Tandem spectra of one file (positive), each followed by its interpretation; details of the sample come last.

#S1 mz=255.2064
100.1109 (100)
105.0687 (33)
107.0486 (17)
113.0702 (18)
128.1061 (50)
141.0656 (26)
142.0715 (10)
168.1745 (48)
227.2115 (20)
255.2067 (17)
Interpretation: The ion is C14H27N2O2+. RT 7.3 min.
Fragment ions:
100.1109 = C6H14N+
105.0687 = C8H9+
107.0486 = C7H7O+
113.0702 = C5H9N2O+
128.1061 = C7H14NO+
141.0656 = C6H9N2O2+
168.1745 = C11H22N+
227.2115 = C13H27N2O+
255.2067 = C14H27N2O2+ precursor

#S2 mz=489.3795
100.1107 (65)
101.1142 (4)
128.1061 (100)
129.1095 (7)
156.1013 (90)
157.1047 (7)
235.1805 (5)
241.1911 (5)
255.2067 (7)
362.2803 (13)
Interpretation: C28H49N4O3+; most likely C28H48N4O3 as [M+H]+. No structure assigned. RT 7.5 min.
Ranked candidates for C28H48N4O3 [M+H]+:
6% CC(C)CC(N)C(=O)N(C)C(CC(C)C)C(=O)N(C)C(CC(C)C)C(=O)NCCc1ccccc1
4% CNC(CC(C)C)C(=O)N(C)C(CC(C)C)C(=O)N(C)C(C(=O)NCCc1ccccc1)C(C)C (in silico)
90% none of these
Fragment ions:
100.1107 = C6H14N+
128.1061 = C7H14NO+
156.1013 = C8H14NO2+
235.1805 = C14H23N2O+
241.1911 = C13H25N2O2+
255.2067 = C14H27N2O2+

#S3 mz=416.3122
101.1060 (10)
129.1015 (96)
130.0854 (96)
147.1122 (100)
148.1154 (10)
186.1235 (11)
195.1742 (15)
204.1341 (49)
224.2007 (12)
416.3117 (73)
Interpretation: C21H42N3O5+; most likely C21H41N3O5 as [M+H]+. No structure assigned. RT 7.5 min.
Ranked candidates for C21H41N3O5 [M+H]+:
20% CCCCCCCCCCC(O)CC(=O)NCC(=O)NC(CCCCN)C(=O)O (in silico)
80% none of these
Fragment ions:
101.1060 = C5H13N2+
130.0854 = C6H12NO2+
147.1122 = C6H15N2O2+
195.1742 = C13H23O+
224.2007 = C14H26NO+
416.3117 = C21H42N3O5+ precursor

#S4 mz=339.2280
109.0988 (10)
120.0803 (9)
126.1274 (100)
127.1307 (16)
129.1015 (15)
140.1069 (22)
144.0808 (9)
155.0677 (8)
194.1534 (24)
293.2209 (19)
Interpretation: C18H31N2O4+; most likely C18H30N2O4 as [M+H]+. No structure assigned. RT 7.5 min.
Fragment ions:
120.0803 = C8H10N+
126.1274 = C8H16N+
140.1069 = C8H14NO+
144.0808 = C10H10N+
194.1534 = C12H20NO+
293.2209 = C17H29N2O2+

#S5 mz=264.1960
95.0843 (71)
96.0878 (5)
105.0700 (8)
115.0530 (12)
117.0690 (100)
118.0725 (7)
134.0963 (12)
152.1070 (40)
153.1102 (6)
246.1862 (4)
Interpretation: C16H26NO2+; most likely C16H25NO2 as [M+H]+. No structure assigned. RT 7.8 min.
Fragment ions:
95.0843 = C7H11+
105.0700 = C8H9+
115.0530 = C9H7+
117.0690 = C9H9+
134.0963 = C9H12N+
152.1070 = C9H14NO+

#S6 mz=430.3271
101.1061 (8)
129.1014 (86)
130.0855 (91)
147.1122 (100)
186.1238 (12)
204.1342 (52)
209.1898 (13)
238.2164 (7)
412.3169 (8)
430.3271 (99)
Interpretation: C22H44N3O5+; most likely C22H43N3O5 as [M+H]+. No structure assigned. RT 8.1 min.
Ranked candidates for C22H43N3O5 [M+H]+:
22% CCCCCCCCCCCC(O)CC(=O)NCC(=O)NC(CCCCN)C(=O)O (in silico)
78% none of these
Fragment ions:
101.1061 = C5H13N2+
130.0855 = C6H12NO2+
147.1122 = C6H15N2O2+
209.1898 = C14H25O+
238.2164 = C15H28NO+
412.3169 = C22H42N3O4+
430.3271 = C22H44N3O5+ precursor

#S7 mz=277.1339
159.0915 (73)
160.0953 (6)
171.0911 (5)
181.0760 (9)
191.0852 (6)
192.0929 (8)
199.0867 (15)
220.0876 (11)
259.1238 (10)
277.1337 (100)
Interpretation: Ion formula probably C18H17N2O+. RT 8.2 min.
Fragment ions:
159.0915 = C10H11N2+
171.0911 = C11H11N2+
181.0760 = C12H9N2+
191.0852 = C15H11+
192.0929 = C15H12+•
220.0876 = C16H12O+•
277.1337 = C18H17N2O+ precursor

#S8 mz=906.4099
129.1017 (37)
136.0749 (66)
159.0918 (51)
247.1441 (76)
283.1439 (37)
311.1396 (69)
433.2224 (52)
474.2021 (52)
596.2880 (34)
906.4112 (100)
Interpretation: C52H56N7O8+; most likely C52H55N7O8 as [M+H]+. No structure assigned. Class: Carboxylic acids and derivatives. RT 8.2 min.
Fragment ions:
136.0749 = C8H10NO+
159.0918 = C10H11N2+
247.1441 = C14H19N2O2+
283.1439 = C17H19N2O2+
906.4112 = C52H56N7O8+ precursor

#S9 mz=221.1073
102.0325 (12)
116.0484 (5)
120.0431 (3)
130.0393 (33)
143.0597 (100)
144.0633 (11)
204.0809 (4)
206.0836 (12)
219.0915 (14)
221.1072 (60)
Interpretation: C15H13N2+; most likely C15H12N2 as [M+H]+. No structure assigned. Class: Diazanaphthalenes. RT 8.3 min.
Ranked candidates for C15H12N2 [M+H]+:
37% 2-methyl-3-phenylquinoxaline, Cc1nc2ccccc2nc1-c1ccccc1
63% none of these
Fragment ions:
102.0325 = C7H4N+
116.0484 = C8H6N+
143.0597 = C9H7N2+
204.0809 = C15H10N+
206.0836 = C14H10N2+•
221.1072 = C15H13N2+ precursor

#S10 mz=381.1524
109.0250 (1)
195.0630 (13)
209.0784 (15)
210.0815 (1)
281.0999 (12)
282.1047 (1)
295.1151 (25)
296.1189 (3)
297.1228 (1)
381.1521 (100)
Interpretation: C17H26NaO8+; most likely C17H26O8 as [M+Na]+. No structure assigned. RT 8.3 min.
Ranked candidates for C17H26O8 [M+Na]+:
15% CC1CCC(=O)OC(C)CC(=O)OC(C)CC(=O)OC(C)CC(=O)O1 (in silico)
5% CCC1CC(=O)OC(C)CC(=O)OC(C)CC(=O)OC(C)CC(=O)O1 (in silico)
80% none of these
Fragment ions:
109.0250 = C4H6NaO2+
195.0630 = C10H11O4+
281.0999 = C14H17O6+
381.1521 = C17H26NaO8+ precursor

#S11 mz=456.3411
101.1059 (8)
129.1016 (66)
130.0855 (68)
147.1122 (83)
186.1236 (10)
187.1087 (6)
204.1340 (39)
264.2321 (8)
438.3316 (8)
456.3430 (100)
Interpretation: C24H46N3O5+; most likely C24H45N3O5 as [M+H]+. No structure assigned. Class: Carboxylic acids and derivatives. RT 8.4 min.
Ranked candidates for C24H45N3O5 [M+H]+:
17% CCCCCCC=CCCCCCC(O)CC(=O)NCC(=O)NC(CCCCN)C(=O)O (in silico)
83% none of these
Fragment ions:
101.1059 = C5H13N2+
130.0855 = C6H12NO2+
147.1122 = C6H15N2O2+
264.2321 = C17H30NO+
438.3316 = C24H44N3O4+
456.3430 = C24H46N3O5+ precursor

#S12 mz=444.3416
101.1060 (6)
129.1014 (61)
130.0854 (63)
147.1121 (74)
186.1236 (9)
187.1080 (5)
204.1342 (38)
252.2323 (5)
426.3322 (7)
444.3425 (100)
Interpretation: C23H46N3O5+; most likely C23H45N3O5 as [M+H]+. No structure assigned. RT 8.5 min.
Ranked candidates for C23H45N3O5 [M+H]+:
22% CCCCCCCCCCCCC(O)CC(=O)NCC(=O)NC(CCCCN)C(=O)O (in silico)
78% none of these
Fragment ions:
101.1060 = C5H13N2+
130.0854 = C6H12NO2+
147.1121 = C6H15N2O2+
252.2323 = C16H30NO+
426.3322 = C23H44N3O4+
444.3425 = C23H46N3O5+ precursor

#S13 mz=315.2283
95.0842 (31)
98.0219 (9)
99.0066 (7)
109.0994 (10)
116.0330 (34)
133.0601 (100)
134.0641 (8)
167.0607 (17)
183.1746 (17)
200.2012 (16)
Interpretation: [M+H]+ of C16H30N2O4. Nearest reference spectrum Asn-C12:0, CCCCCCCCCCCC(=O)NC(CC(N)=O)C(=O)O; the fit is partial, so an isomer is as likely. Branching and double-bond position are not determined by this spectrum. RT 8.9 min.
Fragment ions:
95.0842 = C7H11+
98.0219 = C4H4NO2+
99.0066 = C4H3O3+
109.0994 = C8H13+
116.0330 = C4H6NO3+
133.0601 = C4H9N2O3+

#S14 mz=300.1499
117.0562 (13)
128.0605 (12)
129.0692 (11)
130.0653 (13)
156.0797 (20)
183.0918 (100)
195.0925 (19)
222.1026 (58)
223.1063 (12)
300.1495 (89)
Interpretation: C20H18N3+; most likely C20H17N3 as [M+H]+. No structure assigned. RT 8.9 min.
Ranked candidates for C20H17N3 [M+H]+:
22% c1ccc(Cc2cnc(Cc3c[nH]c4ccccc34)cn2)cc1 (in silico)
78% none of these
Fragment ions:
117.0562 = C8H7N+•
128.0605 = C10H8+•
129.0692 = C10H9+
130.0653 = C9H8N+
156.0797 = C11H10N+
183.0918 = C12H11N2+
222.1026 = C14H12N3+
300.1495 = C20H18N3+ precursor

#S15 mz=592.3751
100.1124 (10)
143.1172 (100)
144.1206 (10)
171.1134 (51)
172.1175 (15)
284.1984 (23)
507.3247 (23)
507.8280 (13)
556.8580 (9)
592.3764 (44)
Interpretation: No confident match or formula. RT 8.9 min.

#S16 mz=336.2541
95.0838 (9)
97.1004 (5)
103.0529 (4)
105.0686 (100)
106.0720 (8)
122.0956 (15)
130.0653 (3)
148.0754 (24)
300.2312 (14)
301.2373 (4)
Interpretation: C20H34NO3+; most likely C20H33NO3 as [M+H]+. No structure assigned. RT 9.1 min.
Fragment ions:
95.0838 = C7H11+
97.1004 = C7H13+
105.0686 = C8H9+
122.0956 = C8H12N+
148.0754 = C9H10NO+
300.2312 = C20H30NO+

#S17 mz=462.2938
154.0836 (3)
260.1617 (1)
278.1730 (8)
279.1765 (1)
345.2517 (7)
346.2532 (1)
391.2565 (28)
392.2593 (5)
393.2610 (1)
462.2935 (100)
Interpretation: C23H41N3NaO5+; most likely C23H41N3O5 as [M+Na]+. No structure assigned. Class: Peptidomimetics. Another ion of the same compound would help confirm this. RT 9.4 min.
Fragment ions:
154.0836 = C6H13NNaO2+
278.1730 = C16H24NO3+
345.2517 = C21H33N2O2+
462.2935 = C23H41N3NaO5+ precursor

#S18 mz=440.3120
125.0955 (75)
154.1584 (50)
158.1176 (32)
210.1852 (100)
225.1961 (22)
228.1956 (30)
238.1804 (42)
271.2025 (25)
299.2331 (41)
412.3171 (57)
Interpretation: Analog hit: Xefoampeptide D | CCCCC1CC(=O)NC(CC(C)C)C(=O)NC(CC(C)C)C(=O)NC(C(C)(C)C)C(=O)O1 | [M+H]+ | delta -28.0313 | -C2H4. Formula C23H41N3O5, [M+H]+. The scaffold is a hypothesis. RT 9.4 min.
Fragment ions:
125.0955 = C8H13O+
154.1584 = C10H20N+
158.1176 = C8H16NO2+
210.1852 = C13H24NO+
225.1961 = C13H25N2O+
228.1956 = C13H26NO2+
299.2331 = C21H31O+
412.3171 = C22H42N3O4+

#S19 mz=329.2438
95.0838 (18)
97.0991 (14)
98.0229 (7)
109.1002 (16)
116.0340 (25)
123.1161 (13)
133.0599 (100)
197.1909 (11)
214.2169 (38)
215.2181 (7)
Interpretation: C17H33N2O4+; most likely C17H32N2O4 as [M+H]+. No structure assigned. RT 9.4 min.
Fragment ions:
95.0838 = C7H11+
98.0229 = C4H4NO2+
109.1002 = C8H13+
116.0340 = C4H6NO3+
123.1161 = C9H15+
133.0599 = C4H9N2O3+

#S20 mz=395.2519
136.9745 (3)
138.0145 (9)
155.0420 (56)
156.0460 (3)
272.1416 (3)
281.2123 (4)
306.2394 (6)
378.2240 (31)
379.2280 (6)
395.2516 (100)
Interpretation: C19H36N2NaO5+; most likely C19H36N2O5 as [M+Na]+. No structure assigned. RT 9.5 min.
Ranked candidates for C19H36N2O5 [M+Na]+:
14% CCCCCCCCCCCCC(O)CC(=O)NC(CC(N)=O)C(=O)O (in silico)
86% none of these
Fragment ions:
138.0145 = C4H5NNaO3+
155.0420 = C4H8N2NaO3+
378.2240 = C19H33NNaO5+
395.2516 = C19H36N2NaO5+ precursor

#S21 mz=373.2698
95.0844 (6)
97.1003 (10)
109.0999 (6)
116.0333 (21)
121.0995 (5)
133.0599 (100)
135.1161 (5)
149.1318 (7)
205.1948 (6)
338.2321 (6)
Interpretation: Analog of FA 15:1 amide of asparagine; mass difference +18.0106, +H2O. That gives C19H37N2O5+. Likely change: water added: a hydrated form, or a less dehydrated ion of the same compound. The link is tentative. RT 9.5 min.
Fragment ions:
95.0844 = C7H11+
97.1003 = C7H13+
109.0999 = C8H13+
116.0333 = C4H6NO3+
121.0995 = C9H13+
133.0599 = C4H9N2O3+
135.1161 = C10H15+
149.1318 = C11H17+
205.1948 = C15H25+
338.2321 = C19H32NO4+

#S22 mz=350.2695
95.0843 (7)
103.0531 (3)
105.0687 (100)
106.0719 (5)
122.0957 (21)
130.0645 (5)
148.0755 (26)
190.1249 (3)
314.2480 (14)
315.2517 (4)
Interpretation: C21H36NO3+; most likely C21H35NO3 as [M+H]+. No structure assigned. RT 9.6 min.
Fragment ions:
95.0843 = C7H11+
105.0687 = C8H9+
122.0957 = C8H12N+
130.0645 = C9H8N+
148.0755 = C9H10NO+

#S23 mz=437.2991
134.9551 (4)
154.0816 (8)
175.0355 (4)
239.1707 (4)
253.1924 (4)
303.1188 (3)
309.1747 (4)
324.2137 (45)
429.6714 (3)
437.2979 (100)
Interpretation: Unknown. RT 9.6 min.

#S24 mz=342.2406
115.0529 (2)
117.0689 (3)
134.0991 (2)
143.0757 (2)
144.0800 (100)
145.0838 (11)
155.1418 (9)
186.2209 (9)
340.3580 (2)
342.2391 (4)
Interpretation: C20H33NNaO2+; most likely C20H33NO2 as [M+Na]+. No structure assigned. Class: Fatty Acyls. Another ion of the same compound would help confirm this. RT 9.7 min.
Fragment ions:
144.0800 = C10H10N+
155.1418 = C10H19O+
186.2209 = C12H28N+
342.2391 = C20H33NNaO2+ precursor

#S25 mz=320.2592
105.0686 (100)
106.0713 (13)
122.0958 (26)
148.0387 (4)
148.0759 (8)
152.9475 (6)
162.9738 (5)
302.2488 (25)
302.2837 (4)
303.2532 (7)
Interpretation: C20H34NO2+; most likely C20H33NO2 as [M+H]+. No structure assigned. RT 9.7 min.
Fragment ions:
105.0686 = C8H9+
122.0958 = C8H12N+
148.0759 = C9H10NO+

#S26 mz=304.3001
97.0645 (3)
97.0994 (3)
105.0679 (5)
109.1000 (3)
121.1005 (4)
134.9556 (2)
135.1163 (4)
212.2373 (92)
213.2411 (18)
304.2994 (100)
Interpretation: Benzododecinium, CCCCCCCCCCCC[N+](C)(C)Cc1ccccc1 or a close isomer (C21H38N, [M]+). RT 9.7 min.
Ranked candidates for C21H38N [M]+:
91% Benzododecinium, CCCCCCCCCCCC[N+](C)(C)Cc1ccccc1
9% none of these
Fragment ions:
121.1005 = C9H13+
135.1163 = C10H15+
212.2373 = C14H30N+
304.2994 = C21H38N+ precursor

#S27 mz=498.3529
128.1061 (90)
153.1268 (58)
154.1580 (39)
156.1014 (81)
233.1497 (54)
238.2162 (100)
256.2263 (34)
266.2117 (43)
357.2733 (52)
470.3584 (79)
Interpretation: Level 3: related to the [M+H]+ ion of Xefoampeptide B, CCCCCCCC1CC(=O)NC(CC(C)C)C(=O)NC(CC(C)C)C(=O)NC(C(C)C)C(=O)O1, with +O -CH2 (+1.9793 Da). Ion C26H48N3O6+, neutral C26H47N3O6. The link is tentative. RT 9.7 min.
Fragment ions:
153.1268 = C10H17O+
154.1580 = C10H20N+
156.1014 = C8H14NO2+
233.1497 = C13H19N3O+•
238.2162 = C15H28NO+
256.2263 = C15H30NO2+
357.2733 = C19H37N2O4+
470.3584 = C25H48N3O5+

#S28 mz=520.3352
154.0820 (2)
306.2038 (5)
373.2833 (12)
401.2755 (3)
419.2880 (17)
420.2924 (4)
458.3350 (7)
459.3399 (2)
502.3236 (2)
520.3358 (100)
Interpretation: C26H47N3NaO6+; most likely C26H47N3O6 as [M+Na]+. No structure assigned. Another ion of the same compound would help confirm this. RT 9.8 min.
Fragment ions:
373.2833 = C23H37N2O2+
458.3350 = C25H45N3NaO3+
502.3236 = C26H45N3NaO5+
520.3358 = C26H47N3NaO6+ precursor

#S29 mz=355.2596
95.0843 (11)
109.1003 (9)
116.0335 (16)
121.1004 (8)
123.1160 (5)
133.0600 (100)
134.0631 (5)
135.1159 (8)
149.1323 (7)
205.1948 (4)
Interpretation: C19H35N2O4+; most likely C19H34N2O4 as [M+H]+. No structure assigned. RT 9.8 min.
Fragment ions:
95.0843 = C7H11+
109.1003 = C8H13+
116.0335 = C4H6NO3+
121.1004 = C9H13+
123.1160 = C9H15+
133.0600 = C4H9N2O3+
135.1159 = C10H15+
149.1323 = C11H17+
205.1948 = C15H25+

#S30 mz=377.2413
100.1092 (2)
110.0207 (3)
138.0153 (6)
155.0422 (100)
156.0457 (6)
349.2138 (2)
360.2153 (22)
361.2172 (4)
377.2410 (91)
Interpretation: C19H34N2NaO4+; most likely C19H34N2O4 as [M+Na]+. No structure assigned. RT 9.9 min.
Fragment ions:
138.0153 = C4H5NNaO3+
155.0422 = C4H8N2NaO3+
377.2410 = C19H34N2NaO4+ precursor

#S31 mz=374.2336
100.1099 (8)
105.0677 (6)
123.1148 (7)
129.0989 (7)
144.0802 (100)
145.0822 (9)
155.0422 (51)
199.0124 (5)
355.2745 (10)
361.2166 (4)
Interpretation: No annotation. RT 9.9 min.

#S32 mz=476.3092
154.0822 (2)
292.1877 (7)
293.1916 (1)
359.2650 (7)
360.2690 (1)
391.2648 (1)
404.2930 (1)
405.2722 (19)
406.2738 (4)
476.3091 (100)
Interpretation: C24H43N3NaO5+; most likely C24H43N3O5 as [M+Na]+. No structure assigned. Another ion of the same compound would help confirm this. RT 10.0 min.

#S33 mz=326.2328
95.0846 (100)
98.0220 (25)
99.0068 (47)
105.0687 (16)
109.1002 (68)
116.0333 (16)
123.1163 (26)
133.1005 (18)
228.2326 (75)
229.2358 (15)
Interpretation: C18H32NO4+; most likely C18H31NO4 as [M+H]+. No structure assigned. RT 10.1 min.
Ranked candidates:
8% CCCCCCCCCCCCCC(=O)NC(=O)C=CC(=O)O as [M+H]+ (in silico)
3% N-Myristoyl Aspartic acid, CCCCCCCCCCCCCC(=O)NC(CC(=O)O)C(=O)O as [M+H-H2O]+
89% none of these
Fragment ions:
95.0846 = C7H11+
98.0220 = C4H4NO2+
99.0068 = C4H3O3+
105.0687 = C8H9+
109.1002 = C8H13+
116.0333 = C4H6NO3+
123.1163 = C9H15+
133.1005 = C10H13+

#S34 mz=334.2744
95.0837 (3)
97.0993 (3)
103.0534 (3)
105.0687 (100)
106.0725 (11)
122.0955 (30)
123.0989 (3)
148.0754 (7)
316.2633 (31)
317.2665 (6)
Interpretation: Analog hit: 3-hydroxylauroyl phenethylamine | CCCCCCCCCC(O)CC(=O)NCCc1ccccc1 | [M+H]+ | delta +14.0157 | +CH2. Ion C21H36NO2+, neutral C21H35NO2. Suggests one more CH2 (methylated form or homolog). The scaffold is a hypothesis. RT 10.2 min.
Fragment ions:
105.0687 = C8H9+
122.0955 = C8H12N+
148.0754 = C9H10NO+
316.2633 = C21H34NO+

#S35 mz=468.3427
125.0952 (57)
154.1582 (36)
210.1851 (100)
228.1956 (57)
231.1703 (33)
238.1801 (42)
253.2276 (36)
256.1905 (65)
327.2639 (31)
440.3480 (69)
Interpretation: C25H45N3O5, seen as [M+H]+. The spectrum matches Xefoampeptide D, CCCCC1CC(=O)NC(CC(C)C)C(=O)NC(CC(C)C)C(=O)NC(C(C)(C)C)C(=O)O1 (MSI level 2). No standard was run, so an isomer is possible. RT 10.2 min.
Fragment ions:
125.0952 = C8H13O+
154.1582 = C10H20N+
210.1851 = C13H24NO+
228.1956 = C13H26NO2+
231.1703 = C11H23N2O3+
238.1801 = C14H24NO2+
253.2276 = C15H29N2O+
256.1905 = C14H26NO3+
440.3480 = C24H46N3O4+

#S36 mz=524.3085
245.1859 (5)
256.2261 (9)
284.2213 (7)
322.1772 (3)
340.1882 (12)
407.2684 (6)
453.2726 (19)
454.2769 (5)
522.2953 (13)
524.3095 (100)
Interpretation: C28H43N3NaO5+; most likely C28H43N3O5 as [M+Na]+. No structure assigned. Another ion of the same compound would help confirm this. RT 10.4 min.
Fragment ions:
256.2261 = C15H30NO2+
284.2213 = C16H30NO3+
407.2684 = C26H35N2O2+
524.3095 = C28H43N3NaO5+ precursor

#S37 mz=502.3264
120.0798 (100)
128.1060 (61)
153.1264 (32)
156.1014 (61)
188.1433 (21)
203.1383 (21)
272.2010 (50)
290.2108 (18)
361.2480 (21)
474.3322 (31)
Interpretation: C28H44N3O5+; most likely C28H43N3O5 as [M+H]+. No structure assigned. RT 10.4 min.
Fragment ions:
120.0798 = C8H10N+
128.1060 = C7H14NO+
153.1264 = C10H17O+
156.1014 = C8H14NO2+
188.1433 = C13H18N+
203.1383 = C9H19N2O3+
272.2010 = C18H26NO+
290.2108 = C18H28NO2+
474.3322 = C27H44N3O4+

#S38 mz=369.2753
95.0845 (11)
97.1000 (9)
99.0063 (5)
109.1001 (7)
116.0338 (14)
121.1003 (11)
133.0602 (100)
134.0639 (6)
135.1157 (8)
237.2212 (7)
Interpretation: C20H37N2O4+; most likely C20H36N2O4 as [M+H]+. No structure assigned. RT 10.4 min.
Fragment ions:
95.0845 = C7H11+
97.1000 = C7H13+
99.0063 = C4H3O3+
109.1001 = C8H13+
116.0338 = C4H6NO3+
121.1003 = C9H13+
133.0602 = C4H9N2O3+
135.1157 = C10H15+
237.2212 = C16H29O+

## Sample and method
Sample origin: Photorhabdus or Xenorhabdus
Instrument: impact
Preparation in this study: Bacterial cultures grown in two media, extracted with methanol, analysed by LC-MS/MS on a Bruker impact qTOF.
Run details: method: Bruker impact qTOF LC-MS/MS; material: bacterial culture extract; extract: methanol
Study: PhotoXeno Thai screen
